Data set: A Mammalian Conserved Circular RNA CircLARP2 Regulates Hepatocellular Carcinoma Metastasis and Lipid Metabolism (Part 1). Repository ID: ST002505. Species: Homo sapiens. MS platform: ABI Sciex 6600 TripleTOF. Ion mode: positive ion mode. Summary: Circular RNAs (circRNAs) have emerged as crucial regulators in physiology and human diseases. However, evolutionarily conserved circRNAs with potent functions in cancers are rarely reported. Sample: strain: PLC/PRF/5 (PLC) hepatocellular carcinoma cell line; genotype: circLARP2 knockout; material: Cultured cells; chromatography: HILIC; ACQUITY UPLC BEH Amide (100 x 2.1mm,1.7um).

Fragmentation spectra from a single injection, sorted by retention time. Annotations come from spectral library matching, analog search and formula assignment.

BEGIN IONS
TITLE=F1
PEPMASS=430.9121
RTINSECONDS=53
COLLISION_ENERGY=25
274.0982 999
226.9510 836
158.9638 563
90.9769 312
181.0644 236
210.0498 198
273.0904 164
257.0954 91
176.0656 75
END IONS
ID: No confident match or formula.

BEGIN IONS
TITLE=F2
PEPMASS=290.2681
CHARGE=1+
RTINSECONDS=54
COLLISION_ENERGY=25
290.2682 999 C16H36NO3+ (precursor)
228.2317 129 C14H30NO+ (C2H6O2 lost)
272.2577 25 C16H34NO2+ (H2O lost)
249.0607 13
END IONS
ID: Ion formula C16H36NO3+; adduct and structure open. Estimated probability 0.98.

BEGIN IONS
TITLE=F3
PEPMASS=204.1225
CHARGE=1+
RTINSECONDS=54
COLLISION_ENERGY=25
204.1223 999 C9H18NO4+ (precursor)
85.0287 631 C4H5O2+ acylcarnitine marker
145.0492 251 C6H9O4+ from *CC(CC(=O)O)OC(C)=O
144.1017 32 C7H14NO2+ (C2H4O2 lost)
END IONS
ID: C9H18NO4, seen as [M]+; assigned to Acetylcarnitine, CC(=O)OC(CC(=O)O)C[N+](C)(C)C. Estimated probability 0.97.
Structure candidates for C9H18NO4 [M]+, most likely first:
  Acetylcarnitine, CC(=O)OC(CC(=O)O)C[N+](C)(C)C 0.97
  something else 0.03

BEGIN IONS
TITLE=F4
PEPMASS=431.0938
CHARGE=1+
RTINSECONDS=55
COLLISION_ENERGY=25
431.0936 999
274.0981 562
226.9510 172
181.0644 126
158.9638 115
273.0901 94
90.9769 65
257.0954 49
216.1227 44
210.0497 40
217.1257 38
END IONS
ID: Unassigned.

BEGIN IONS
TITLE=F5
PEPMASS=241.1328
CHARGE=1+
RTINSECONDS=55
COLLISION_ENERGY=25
241.1326 999 C15H17N2O+ (precursor)
213.1382 183 C14H17N2+ (CO lost)
207.1375 33
199.0858 24 C12H11N2O+ (C3H6 lost)
171.0912 24 C11H11N2+ (C4H6O lost)
224.1639 22
223.1683 19
189.1270 14
185.0833 14
121.1011 10 C9H13+
95.0857 10 C7H11+
161.1322 9
225.1485 9
208.0997 8
113.0964 7
181.1582 7
81.0703 6
205.1588 6
226.1100 6
109.1012 6
184.0757 6
END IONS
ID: Ion formula C15H17N2O+; adduct and structure open. Estimated probability 0.91.

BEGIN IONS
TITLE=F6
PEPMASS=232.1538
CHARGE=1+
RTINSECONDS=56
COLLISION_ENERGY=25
232.1539 999 C11H22NO4+ (precursor)
85.0287 796 C4H5O2+
96.9220 555
173.0805 483 C8H13O4+ (C3H9N lost)
164.0290 165
106.0862 79 C4H12NO2+
214.2159 78
145.0841 52
88.0761 46 C4H10NO+
215.1267 34
190.1254 34
106.9505 31
144.1015 31
END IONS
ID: Ion formula C11H22NO4+; adduct and structure open. Estimated probability 0.99.

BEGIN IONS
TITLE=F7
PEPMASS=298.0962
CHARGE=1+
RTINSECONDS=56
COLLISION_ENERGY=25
136.0615 999 C5H6N5+ protonated adenine
162.0498 122
298.0975 105 C11H16N5O3S+ (precursor)
280.2336 39
265.1572 37
163.0416 35
145.0312 35
END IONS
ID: C11H15N5O3S, seen as [M+H]+; assigned to 5'-methylthioadenosine, CSCC1OC(n2cnc3c(N)ncnc32)C(O)C1O. Estimated probability 0.91.
Structure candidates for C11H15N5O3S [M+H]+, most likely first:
  5'-methylthioadenosine, CSCC1OC(n2cnc3c(N)ncnc32)C(O)C1O 0.91
  something else 0.09

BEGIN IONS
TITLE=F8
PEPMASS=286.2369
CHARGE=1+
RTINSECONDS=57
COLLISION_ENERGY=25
226.1795 999 C13H24NO2+ (C3H8O lost)
251.1999 961 C16H27O2+ (H2O + NH3 lost)
269.2084 784
150.9765 173
141.1270 161 C9H17O+
233.1900 147 C16H25O+ (2 H2O + NH3 lost)
223.2045 129
155.1431 114 C10H19O+
149.9926 109
268.2270 103 C16H30NO2+ (H2O lost)
215.1792 84 C16H23+ (H9NO3 lost)
104.1071 79
205.1946 69 C15H25+ (CH7NO3 lost)
268.2636 66
180.1744 65 C12H22N+
121.1011 64 C9H13+
81.0704 62 C6H9+
95.0859 62 C7H11+
150.0137 57
245.1750 54
81.0340 53 C5H5O+
93.0702 52 C7H9+
END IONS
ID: Ion formula C16H32NO3+; adduct and structure open. Estimated probability 1.00.

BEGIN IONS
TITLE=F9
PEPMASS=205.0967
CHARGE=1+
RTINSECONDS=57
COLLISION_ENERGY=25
188.0701 999 C11H10NO2+ (NH3 lost)
146.0601 214 C9H8NO+ (C2H5NO lost)
159.0916 43 C10H11N2+ (CH2O2 lost)
85.0287 38
144.0805 31 C10H10N+ (CH3NO2 lost)
END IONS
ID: Tryptophan, C11H12N2O2, [M+H]+, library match (level 2). SMILES NC(Cc1c[nH]c2ccccc12)C(=O)O The isomer O=C(O)CNCc1c[nH]c2ccccc12 fits about as well.

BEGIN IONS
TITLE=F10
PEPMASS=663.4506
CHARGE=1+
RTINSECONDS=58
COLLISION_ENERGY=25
495.2648 999 C30H40O4P+
551.3269 752
607.3898 423 C38H56O4P+ (C4H8 lost)
439.2022 193 C26H32O4P+
663.4539 109 C42H64O4P+ (precursor)
END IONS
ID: C42H63O4P, seen as [M+H]+. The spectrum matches Tris(2,4-di-tert-butylphenyl)phosphate, CC(C)(C)c1ccc(OP(=O)(Oc2ccc(C(C)(C)C)cc2C(C)(C)C)Oc2ccc(C(C)(C)C)cc2C(C)(C)C)c(C(C)(C)C)c1 (MSI level 2).

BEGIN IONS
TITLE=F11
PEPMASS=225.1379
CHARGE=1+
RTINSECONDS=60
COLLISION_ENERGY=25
225.1380 999 C15H17N2+ (precursor)
183.0913 173 C12H11N2+ (C3H6 lost)
166.0649 46 C12H8N+ (C3H9N lost)
182.0836 15
END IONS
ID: C15H17N2+; most likely C15H16N2 as [M+H]+. No structure assigned. Estimated probability 0.99.

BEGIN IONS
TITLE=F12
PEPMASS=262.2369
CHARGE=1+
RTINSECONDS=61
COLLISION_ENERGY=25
262.2370 999 C14H32NO3+ (precursor)
214.2161 81 C13H28NO+ (CH4O2 lost)
122.0811 27 C4H12NO3+
200.2004 22 C12H26NO+ (C2H6O2 lost)
244.2268 7 C14H30NO2+ (H2O lost)
118.0860 5 C5H12NO2+
END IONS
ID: C14H32NO3+; most likely C14H31NO3 as [M+H]+. No structure assigned. Estimated probability 0.83.
Structure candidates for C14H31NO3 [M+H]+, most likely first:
  N,N-bis(2-hydroxyethyl)decan-1-amine oxide, CCCCCCCCCC[N+]([O-])(CCO)CCO 0.49
  something else 0.51

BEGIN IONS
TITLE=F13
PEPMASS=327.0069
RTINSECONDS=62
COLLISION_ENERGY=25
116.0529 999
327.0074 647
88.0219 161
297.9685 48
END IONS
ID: No confident match or formula.

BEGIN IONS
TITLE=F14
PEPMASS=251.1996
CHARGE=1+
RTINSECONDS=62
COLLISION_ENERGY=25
251.2019 999 C16H27O2+ (precursor)
233.1895 270 C16H25O+ (H2O lost)
215.1791 232 C16H23+ (2 H2O lost)
121.1012 150 C9H13+
95.0858 118 C7H11+
81.0703 110 C6H9+
135.0803 107 C9H11O+
133.1009 100 C10H13+
107.0857 97 C8H11+
114.8932 94
209.1068 89
113.0962 82 C7H13O+
135.1165 79 C10H15+
109.1013 76 C8H13+
93.0702 75 C7H9+
119.0855 71 C9H11+
127.1118 66 C8H15O+
123.1166 63 C9H15+
147.1167 62 C11H15+
237.0686 62
149.0957 61 C10H13O+
228.9648 59
END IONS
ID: Ion formula C16H27O2+; adduct and structure open. Estimated probability 1.00.

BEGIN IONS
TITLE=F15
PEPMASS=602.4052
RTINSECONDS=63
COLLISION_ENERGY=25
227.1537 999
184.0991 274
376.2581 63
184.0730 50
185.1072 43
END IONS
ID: Not annotated.

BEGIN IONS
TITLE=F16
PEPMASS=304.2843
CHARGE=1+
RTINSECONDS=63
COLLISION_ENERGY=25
304.2852 999 C17H38NO3+ (precursor)
242.2473 94 C15H32NO+ (C2H6O2 lost)
212.2368 60 C14H30N+ (C3H8O3 lost)
106.9507 26
90.9770 19
146.1174 17 C7H16NO2+
286.2740 14 C17H36NO2+ (H2O lost)
287.1299 14
118.0868 9 C5H12NO2+
113.0599 7 C6H9O2+
186.1492 6
236.9086 6
286.1811 6
END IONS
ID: Ion formula probably C17H38NO3+. Estimated probability 0.83.

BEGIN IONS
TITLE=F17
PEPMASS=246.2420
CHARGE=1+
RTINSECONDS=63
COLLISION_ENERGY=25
246.2421 999 C14H32NO2+ (precursor)
228.2317 14 C14H30NO+ (H2O lost)
106.0867 9
88.0759 7
END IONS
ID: Ion formula C14H32NO2+; adduct and structure open. Estimated probability 1.00.

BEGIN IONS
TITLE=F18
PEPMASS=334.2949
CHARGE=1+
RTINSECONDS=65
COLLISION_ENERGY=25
334.2945 999 C18H40NO4+ (precursor)
242.2472 50 C15H32NO+ (C3H8O3 lost)
272.2579 42 C16H34NO2+ (C2H6O2 lost)
286.2733 22 C17H36NO2+ (CH4O2 lost)
228.2318 18 C14H30NO+
166.1071 15 C6H16NO4+
316.2852 8 C18H38NO3+ (H2O lost)
86.0604 7 C4H8NO+
90.9768 6
135.9765 5
194.1151 5
END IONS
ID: Ion formula C18H40NO4+; adduct and structure open. Estimated probability 0.99.
Structure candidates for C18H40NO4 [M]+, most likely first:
  CCCCCCCCCCCC[N+](CCO)(CCO)CC(O)O (in silico) 0.11
  CCCCCCCCCCCC[N+](CO)(CCO)CC(O)CO (in silico) 0.03
  CCCCCCCCCCCC[N+](CCO)(CCO)OCCO (in silico) 0.03
  something else 0.83

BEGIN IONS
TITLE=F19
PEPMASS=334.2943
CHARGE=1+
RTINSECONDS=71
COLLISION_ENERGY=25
334.2942 999 C18H40NO4+ (precursor)
242.2474 73 C15H32NO+ (C3H8O3 lost)
286.2739 28 C17H36NO2+ (CH4O2 lost)
166.1072 21 C6H16NO4+
316.2836 10
86.0604 8 C4H8NO+
104.0707 5 C4H10NO2+
END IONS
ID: C18H40NO4+; most likely C18H39NO4 as [M+H]+. No structure assigned. Class: Organonitrogen compounds. Estimated probability 0.92.
Structure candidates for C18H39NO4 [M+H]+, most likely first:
  CCCCCCCCCCCC[N+]([O-])(CCO)CCOCCO (in silico) 0.12
  3-[2,3-dihydroxypropyl(dodecyl)amino]propane-1,2-diol, CCCCCCCCCCCCN(CC(O)CO)CC(O)CO 0.11
  something else 0.77

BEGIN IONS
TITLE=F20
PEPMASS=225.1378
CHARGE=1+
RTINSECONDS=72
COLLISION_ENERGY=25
225.1380 999 C15H17N2+ (precursor)
183.0913 163 C12H11N2+ (C3H6 lost)
166.0649 42 C12H8N+ (C3H9N lost)
182.0838 13
END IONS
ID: C15H17N2+; most likely C15H16N2 as [M+H]+. No structure assigned. Estimated probability 0.99.
